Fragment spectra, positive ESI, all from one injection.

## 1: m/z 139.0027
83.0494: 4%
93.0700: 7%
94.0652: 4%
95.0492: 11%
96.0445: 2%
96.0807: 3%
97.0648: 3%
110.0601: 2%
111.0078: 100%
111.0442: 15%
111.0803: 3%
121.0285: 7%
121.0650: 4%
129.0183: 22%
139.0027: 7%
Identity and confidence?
Composition C6H3O4+; not identified further. RT = 5.8 min.
Peaks: 111.0078 C5H3O3+ loss of CO; 139.0027 C6H3O4+ precursor
Candidates for C6H6O6 [M+H-2H2O]+, with the chance of each: Aconitic acid, O=C(O)C=C(CC(=O)O)C(=O)O: 30%; other: 70%

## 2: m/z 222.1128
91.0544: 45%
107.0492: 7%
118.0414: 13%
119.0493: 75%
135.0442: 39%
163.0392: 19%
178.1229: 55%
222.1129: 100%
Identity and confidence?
Composition C12H16NO3+; not identified further. RT = 5.7 min.
Peaks: 91.0544 C7H7+ loss of C5H9NO3; 107.0492 C7H7O+ loss of C5H9NO2; 118.0414 C8H6O+•; 119.0493 C8H7O+ loss of C4H9NO2; 135.0442 C8H7O2+ loss of C4H9NO; 163.0392 C9H7O3+ loss of C3H9N; 178.1229 C11H16NO+ loss of CO2; 222.1129 C12H16NO3+ precursor

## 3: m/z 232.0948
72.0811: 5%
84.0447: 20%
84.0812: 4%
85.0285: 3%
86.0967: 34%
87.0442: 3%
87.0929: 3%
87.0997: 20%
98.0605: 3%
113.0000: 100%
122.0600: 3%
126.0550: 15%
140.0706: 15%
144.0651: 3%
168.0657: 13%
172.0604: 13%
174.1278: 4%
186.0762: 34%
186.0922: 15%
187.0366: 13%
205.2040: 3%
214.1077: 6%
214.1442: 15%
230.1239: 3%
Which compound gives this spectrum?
Composition C11H15NNaO3+; not identified further. This ion alone may not settle the call. RT = 5.7 min.
Peaks: 72.0811 C4H10N+ loss of C7H5NaO3; 84.0447 C4H6NO+ loss of C7H9NaO2; 86.0967 C5H12N+ loss of C6H3NaO3; 126.0550 C6H8NO2+ loss of C5H7NaO; 140.0706 C7H10NO2+ loss of C4H5NaO; 168.0657 C8H10NO3+ loss of C3H5Na; 187.0366 C9H8NaO3+ loss of C2H7N

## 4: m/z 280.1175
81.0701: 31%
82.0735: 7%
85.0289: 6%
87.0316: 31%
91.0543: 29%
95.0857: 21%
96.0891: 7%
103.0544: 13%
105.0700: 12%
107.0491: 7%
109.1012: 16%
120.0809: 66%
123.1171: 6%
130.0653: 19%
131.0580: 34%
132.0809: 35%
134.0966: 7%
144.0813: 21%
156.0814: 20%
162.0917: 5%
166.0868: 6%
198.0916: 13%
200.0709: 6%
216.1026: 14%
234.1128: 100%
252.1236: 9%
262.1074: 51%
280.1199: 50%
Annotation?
Composition C14H18NO5+; not identified further. Likely class: Carboxylic acids and derivatives. RT = 5.7 min.
Peaks: 81.0701 C6H9+ loss of C8H9NO5; 85.0289 C4H5O2+ loss of C10H13NO3; 91.0543 C7H7+ loss of C7H11NO5; 95.0857 C7H11+ loss of C7H7NO5; 103.0544 C8H7+ loss of C6H11NO5; 105.0700 C8H9+ loss of C6H9NO5; 107.0491 C7H7O+ loss of C7H11NO4; 109.1012 C8H13+ loss of C6H5NO5; 120.0809 C8H10N+ loss of C6H8O5; 123.1171 C9H15+ loss of C5H3NO5; 130.0653 C9H8N+ loss of C5H10O5; 132.0809 C9H10N+ loss of C5H8O5; 134.0966 C9H12N+ loss of C5H6O5; 144.0813 C10H10N+ loss of C4H8O5; 156.0814 C11H10N+ loss of C3H8O5; 162.0917 C10H12NO+ loss of C4H6O4; 166.0868 C9H12NO2+ loss of C5H6O3; 198.0916 C13H12NO+ loss of CH6O4; 200.0709 C12H10NO2+ loss of C2H8O3; 216.1026 C13H14NO2+ loss of CH2O2 + H2O; 234.1128 C13H16NO3+ loss of CH2O2; 252.1236 C13H18NO4+ loss of CO; 262.1074 C14H16NO4+ loss of H2O; 280.1199 C14H18NO5+ precursor
Candidates for C14H19NO6 [M+H-H2O]+, with the chance of each: O=C(O)C(Cc1ccccc1)NCC(=O)C(O)C(O)CO: 27%; O=C(O)C(Cc1ccccc1)NCC1(O)OCC(O)C1O: 11%; other: 62%

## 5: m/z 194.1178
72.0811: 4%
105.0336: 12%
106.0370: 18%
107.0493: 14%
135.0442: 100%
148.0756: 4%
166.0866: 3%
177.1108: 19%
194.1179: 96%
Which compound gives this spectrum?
Composition C11H16NO2+; not identified further. RT = 5.8 min.
Peaks: 72.0811 C4H10N+ loss of C7H6O2; 105.0336 C7H5O+ loss of C4H11NO; 107.0493 C7H7O+ loss of C4H9NO; 135.0442 C8H7O2+ loss of C3H9N; 194.1179 C11H16NO2+ precursor

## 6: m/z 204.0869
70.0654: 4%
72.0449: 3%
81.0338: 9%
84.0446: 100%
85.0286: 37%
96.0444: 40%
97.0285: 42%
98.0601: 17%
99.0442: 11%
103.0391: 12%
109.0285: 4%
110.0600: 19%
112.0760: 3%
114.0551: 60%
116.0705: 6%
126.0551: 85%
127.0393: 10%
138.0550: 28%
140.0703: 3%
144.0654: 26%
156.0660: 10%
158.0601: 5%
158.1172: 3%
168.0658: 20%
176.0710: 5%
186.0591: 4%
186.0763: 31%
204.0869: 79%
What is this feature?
Composition C8H14NO5+; not identified further. Likely class: Organooxygen compounds. RT = 5.7 min.
Peaks: 70.0654 C4H8N+ loss of C4H6O5; 81.0338 C5H5O+ loss of C3H9NO4; 84.0446 C4H6NO+ loss of C4H8O4; 85.0286 C4H5O2+ loss of C4H9NO3; 96.0444 C5H6NO+ loss of C3H8O4; 97.0285 C5H5O2+ loss of C3H9NO3; 98.0601 C5H8NO+ loss of C3H6O4; 99.0442 C5H7O2+ loss of C3H7NO3; 103.0391 C4H7O3+ loss of C4H7NO2; 110.0600 C6H8NO+ loss of C2H6O4; 114.0551 C5H8NO2+ loss of C3H6O3; 116.0705 C5H10NO2+ loss of C3H4O3; 126.0551 C6H8NO2+ loss of C2H6O3; 127.0393 C6H7O3+ loss of C2H7NO2; 138.0550 C7H8NO2+ loss of CH6O3; 144.0654 C6H10NO3+ loss of C2H4O2; 156.0660 C7H10NO3+ loss of CH4O2; 168.0658 C8H10NO3+ loss of 2 H2O; 186.0763 C8H12NO4+ loss of H2O; 204.0869 C8H14NO5+ precursor

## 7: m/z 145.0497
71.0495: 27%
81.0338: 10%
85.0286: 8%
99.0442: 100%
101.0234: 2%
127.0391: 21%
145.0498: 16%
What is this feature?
Composition C6H9O4+; not identified further. RT = 5.7 min.
Peaks: 71.0495 C4H7O+ loss of C2H2O3; 81.0338 C5H5O+ loss of CH2O2 + H2O; 85.0286 C4H5O2+ loss of C2H4O2; 99.0442 C5H7O2+ loss of CH2O2; 127.0391 C6H7O3+ loss of H2O; 145.0498 C6H9O4+ precursor

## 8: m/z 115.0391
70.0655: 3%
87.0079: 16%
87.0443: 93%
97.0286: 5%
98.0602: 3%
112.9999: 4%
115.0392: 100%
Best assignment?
Composition C5H7O3+; not identified further. RT = 5.8 min.
Peaks: 87.0079 C3H3O3+ loss of C2H4; 87.0443 C4H7O2+ loss of CO; 97.0286 C5H5O2+ loss of H2O; 115.0392 C5H7O3+ precursor

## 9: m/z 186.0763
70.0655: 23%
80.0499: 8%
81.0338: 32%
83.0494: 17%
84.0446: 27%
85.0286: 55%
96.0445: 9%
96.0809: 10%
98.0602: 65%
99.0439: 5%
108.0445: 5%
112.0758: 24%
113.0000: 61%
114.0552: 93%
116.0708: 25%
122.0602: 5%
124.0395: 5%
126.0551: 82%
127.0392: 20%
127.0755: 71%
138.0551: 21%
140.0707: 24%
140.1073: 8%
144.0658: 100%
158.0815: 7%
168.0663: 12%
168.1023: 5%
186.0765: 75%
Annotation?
Composition C8H12NO4+; not identified further. RT = 5.8 min.
Peaks: 70.0655 C4H8N+ loss of C4H4O4; 80.0499 C5H6N+ loss of C3H6O4; 81.0338 C5H5O+ loss of C3H7NO3; 83.0494 C5H7O+ loss of C3H5NO3; 84.0446 C4H6NO+ loss of C4H6O3; 85.0286 C4H5O2+ loss of C4H7NO2; 96.0445 C5H6NO+ loss of C3H6O3; 96.0809 C6H10N+ loss of C2H2O4; 98.0602 C5H8NO+ loss of C3H4O3; 99.0439 C5H7O2+ loss of C3H5NO2; 108.0445 C6H6NO+ loss of C2H6O3; 112.0758 C6H10NO+ loss of C2H2O3; 114.0552 C5H8NO2+ loss of C3H4O2; 116.0708 C5H10NO2+ loss of C3H2O2; 122.0602 C7H8NO+ loss of CH2O2 + H2O; 124.0395 C6H6NO2+ loss of C2H6O2; 126.0551 C6H8NO2+ loss of C2H4O2; 127.0392 C6H7O3+ loss of C2H5NO; 127.0755 C7H11O2+ loss of CHNO2; 138.0551 C7H8NO2+ loss of CH4O2; 140.0707 C7H10NO2+ loss of CH2O2; 144.0658 C6H10NO3+ loss of C2H2O; 158.0815 C7H12NO3+ loss of CO; 168.0663 C8H10NO3+ loss of H2O; 186.0765 C8H12NO4+ precursor

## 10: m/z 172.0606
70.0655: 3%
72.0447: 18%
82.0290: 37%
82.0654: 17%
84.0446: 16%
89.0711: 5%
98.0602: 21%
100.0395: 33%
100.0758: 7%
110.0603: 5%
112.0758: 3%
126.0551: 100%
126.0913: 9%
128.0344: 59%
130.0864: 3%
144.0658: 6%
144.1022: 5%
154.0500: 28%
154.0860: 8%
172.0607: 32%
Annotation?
Ion C7H10NO4+, likely [M+H]+ of C7H9NO4; structure open. RT = 5.8 min.
Peaks: 72.0447 C3H6NO+ loss of C4H4O3; 82.0290 C4H4NO+ loss of C3H6O3; 82.0654 C5H8N+ loss of C2H2O4; 84.0446 C4H6NO+ loss of C3H4O3; 98.0602 C5H8NO+ loss of C2H2O3; 100.0395 C4H6NO2+ loss of C3H4O2; 100.0758 C5H10NO+ loss of C2O3; 110.0603 C6H8NO+ loss of CH2O3; 126.0551 C6H8NO2+ loss of CH2O2; 128.0344 C5H6NO3+ loss of C2H4O; 144.0658 C6H10NO3+ loss of CO; 154.0500 C7H8NO3+ loss of H2O; 172.0607 C7H10NO4+ precursor

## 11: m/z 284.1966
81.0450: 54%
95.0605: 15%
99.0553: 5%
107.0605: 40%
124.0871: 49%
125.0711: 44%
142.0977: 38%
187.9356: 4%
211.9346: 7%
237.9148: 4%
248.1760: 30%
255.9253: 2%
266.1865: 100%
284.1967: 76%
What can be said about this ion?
Ion C14H26N3O3+, likely [M+H]+ of C14H25N3O3; structure open. RT = 5.7 min.
Peaks: 81.0450 C4H5N2+; 95.0605 C5H7N2+ loss of C9H19NO3; 99.0553 C4H7N2O+ loss of C10H19NO2; 107.0605 C6H7N2+ loss of C8H19NO3; 124.0871 C6H10N3+ loss of C8H16O3; 125.0711 C6H9N2O+ loss of C8H17NO2; 142.0977 C6H12N3O+ loss of C8H14O2; 248.1760 C14H22N3O+ loss of 2 H2O; 266.1865 C14H24N3O2+ loss of H2O; 284.1967 C14H26N3O3+ precursor
Candidates for C14H25N3O3 [M+H]+, with the chance of each: CCCCCC(O)CC(=O)NC(CO)Cc1cnc[nH]1 (in silico): 7%; CCC(O)CCCCC(=O)NC(CO)Cc1cnc[nH]1 (in silico): 3%; O=C(CCCCCCCO)NC(CO)Cc1cnc[nH]1 (in silico): 3%; other: 87%

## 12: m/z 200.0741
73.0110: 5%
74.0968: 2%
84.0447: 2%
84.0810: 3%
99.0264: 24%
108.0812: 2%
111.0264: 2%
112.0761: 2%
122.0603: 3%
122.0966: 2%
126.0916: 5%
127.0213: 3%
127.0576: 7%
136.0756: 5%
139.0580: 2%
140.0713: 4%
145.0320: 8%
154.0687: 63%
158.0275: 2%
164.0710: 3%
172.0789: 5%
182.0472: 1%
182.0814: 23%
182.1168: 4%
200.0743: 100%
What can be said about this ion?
Composition C9H14NO2S+; not identified further. Likely class: Carboxylic acids and derivatives. RT = 5.7 min.
Peaks: 73.0110 C3H5S+ loss of C6H9NO2; 84.0810 C5H10N+ loss of C4H4O2S; 99.0264 C5H7S+ loss of C4H7NO2; 122.0603 C7H8NO+ loss of C2H6OS; 126.0916 C7H12NO+ loss of C2H2OS; 127.0213 C6H7OS+ loss of C3H7NO; 127.0576 C7H11S+ loss of C2H3NO2; 136.0756 C8H10NO+ loss of CH4OS; 140.0713 C7H10NO2+ loss of C2H4S; 145.0320 C6H9O2S+ loss of C3H5N; 154.0687 C8H12NS+ loss of CH2O2; 164.0710 C9H10NO2+ loss of H4S; 172.0789 C8H14NOS+ loss of CO; 200.0743 C9H14NO2S+ precursor

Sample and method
Organism or sample type: Solanum lycopersicum
Mass spectrometer: Q Exactive
Method: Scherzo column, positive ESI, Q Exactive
Material: Mesocarp
Extract: methanol-water (1:1)
Data set: Tomato Endophyte Positive Mode
Tags: Tomato, Endophyte
Repository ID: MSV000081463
